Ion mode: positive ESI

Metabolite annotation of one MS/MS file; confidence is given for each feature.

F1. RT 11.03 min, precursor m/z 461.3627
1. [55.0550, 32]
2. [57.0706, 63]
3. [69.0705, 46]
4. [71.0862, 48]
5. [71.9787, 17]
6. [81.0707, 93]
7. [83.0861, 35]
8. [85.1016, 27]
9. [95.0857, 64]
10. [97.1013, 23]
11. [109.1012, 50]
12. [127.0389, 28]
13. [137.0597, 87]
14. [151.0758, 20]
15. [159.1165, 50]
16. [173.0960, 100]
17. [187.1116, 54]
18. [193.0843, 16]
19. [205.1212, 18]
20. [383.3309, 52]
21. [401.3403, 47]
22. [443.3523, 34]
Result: Composition C29H49O4+; not identified further. (p = 0.92).
Peaks:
  55.0550: C4H7+
  57.0706: C4H9+
  69.0705: C5H9+
  71.0862: C5H11+
  81.0707: C6H9+
  83.0861: C6H11+
  85.1016: C6H13+
  95.0857: C7H11+
  97.1013: C7H13+
  109.1012: C8H13+
  127.0389: C6H7O3+
  137.0597: C8H9O2+
  151.0758: C9H11O2+
  159.1165: C12H15+
  173.0960: C12H13O+
  187.1116: C13H15O+
  383.3309: C27H43O+ loss of C2H6O3
  443.3523: C29H47O3+ loss of H2O

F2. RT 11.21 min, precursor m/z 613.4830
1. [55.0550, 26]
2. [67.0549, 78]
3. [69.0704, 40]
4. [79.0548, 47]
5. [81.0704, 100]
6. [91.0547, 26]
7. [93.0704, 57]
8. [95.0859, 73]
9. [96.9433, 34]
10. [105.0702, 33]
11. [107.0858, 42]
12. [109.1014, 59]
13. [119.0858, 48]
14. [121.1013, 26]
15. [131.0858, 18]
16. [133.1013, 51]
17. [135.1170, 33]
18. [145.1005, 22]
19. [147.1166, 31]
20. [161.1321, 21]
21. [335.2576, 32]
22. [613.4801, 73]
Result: Ion C39H65O5+, likely [M+H]+ of C39H64O5; structure open. (p = 0.95).
Peaks:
  55.0550: C4H7+
  67.0549: C5H7+
  69.0704: C5H9+
  79.0548: C6H7+
  81.0704: C6H9+
  91.0547: C7H7+
  93.0704: C7H9+
  95.0859: C7H11+
  105.0702: C8H9+
  107.0858: C8H11+
  109.1014: C8H13+
  119.0858: C9H11+
  121.1013: C9H13+
  131.0858: C10H11+
  133.1013: C10H13+
  135.1170: C10H15+
  145.1005: C11H13+
  147.1166: C11H15+
  161.1321: C12H17+
  335.2576: C21H35O3+
  613.4801: C39H65O5+ precursor

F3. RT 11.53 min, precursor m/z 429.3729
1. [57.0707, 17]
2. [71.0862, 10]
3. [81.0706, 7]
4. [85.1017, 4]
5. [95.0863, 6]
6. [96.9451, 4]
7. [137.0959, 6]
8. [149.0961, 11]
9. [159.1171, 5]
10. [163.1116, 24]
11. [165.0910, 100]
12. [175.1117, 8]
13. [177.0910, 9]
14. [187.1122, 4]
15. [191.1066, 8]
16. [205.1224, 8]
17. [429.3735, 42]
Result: Composition C29H49O2+; not identified further. Likely class: Prenol lipids. (p = 0.98).
Peaks:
  57.0707: C4H9+
  71.0862: C5H11+
  81.0706: C6H9+
  85.1017: C6H13+
  95.0863: C7H11+
  137.0959: C9H13O+
  149.0961: C10H13O+
  159.1171: C12H15+
  163.1116: C11H15O+
  165.0910: C10H13O2+
  175.1117: C12H15O+
  177.0910: C11H13O2+
  187.1122: C13H15O+
  191.1066: C12H15O2+
  205.1224: C13H17O2+
  429.3735: C29H49O2+ precursor
Candidates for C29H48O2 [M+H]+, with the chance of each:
  Cc1c(C)c2c(c(C)c1O)CCC(C)(C=CCC(C)CCCC(C)CCCC(C)C)O2: 26%
  not listed: 74%

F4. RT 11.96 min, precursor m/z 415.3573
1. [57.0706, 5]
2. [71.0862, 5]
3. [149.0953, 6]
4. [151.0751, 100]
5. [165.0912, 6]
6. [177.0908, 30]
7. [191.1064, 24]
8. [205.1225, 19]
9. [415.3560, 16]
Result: Composition C28H47O2+; not identified further. (p = 0.99).
Peaks:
  57.0706: C4H9+
  71.0862: C5H11+
  149.0953: C10H13O+
  151.0751: C9H11O2+
  165.0912: C10H13O2+
  177.0908: C11H13O2+
  191.1064: C12H15O2+
  205.1225: C13H17O2+
  415.3560: C28H47O2+ precursor

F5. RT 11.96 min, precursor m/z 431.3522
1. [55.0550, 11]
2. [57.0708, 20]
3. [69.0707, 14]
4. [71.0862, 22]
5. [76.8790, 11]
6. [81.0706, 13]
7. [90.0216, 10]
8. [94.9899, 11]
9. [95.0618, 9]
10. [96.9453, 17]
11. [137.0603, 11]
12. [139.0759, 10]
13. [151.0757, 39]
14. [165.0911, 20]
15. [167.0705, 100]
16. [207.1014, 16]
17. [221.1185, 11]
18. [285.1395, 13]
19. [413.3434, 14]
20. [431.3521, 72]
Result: Composition C28H47O3+; not identified further. Likely class: Prenol lipids. (p = 0.95).
Peaks:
  55.0550: C4H7+
  57.0708: C4H9+
  69.0707: C5H9+
  71.0862: C5H11+
  81.0706: C6H9+
  137.0603: C8H9O2+
  139.0759: C8H11O2+
  151.0757: C9H11O2+
  165.0911: C10H13O2+
  167.0705: C9H11O3+
  207.1014: C12H15O3+
  221.1185: C13H17O3+
  413.3434: C28H45O2+ loss of H2O
  431.3521: C28H47O3+ precursor
Candidates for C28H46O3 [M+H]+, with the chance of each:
  CC1=C(C)C2=C(CCC(C)(CCCC(C)CCCC(C)CCCC(C)C)O2)C(=O)C1=O: 20%
  CC(=CCC1=C(O)C(C)=C(C)C(=O)C1=O)CCCC(C)CCCC(C)CCCC(C)C: 18%
  Cc1c(O)cc2c(c1C=O)OC(C)(CCCC(C)CCCC(C)CCCC(C)C)CC2: 10%
  Cc1c(O)cc2c(c1C)OC(C)(CCCC(C)CCCC(C)CCCC(C)C)CC2=O: 9%
  Cc1cc(O)c(C=O)c2c1OC(C)(CCCC(C)CCCC(C)CCCC(C)C)CC2: 4%
  not listed: 39%
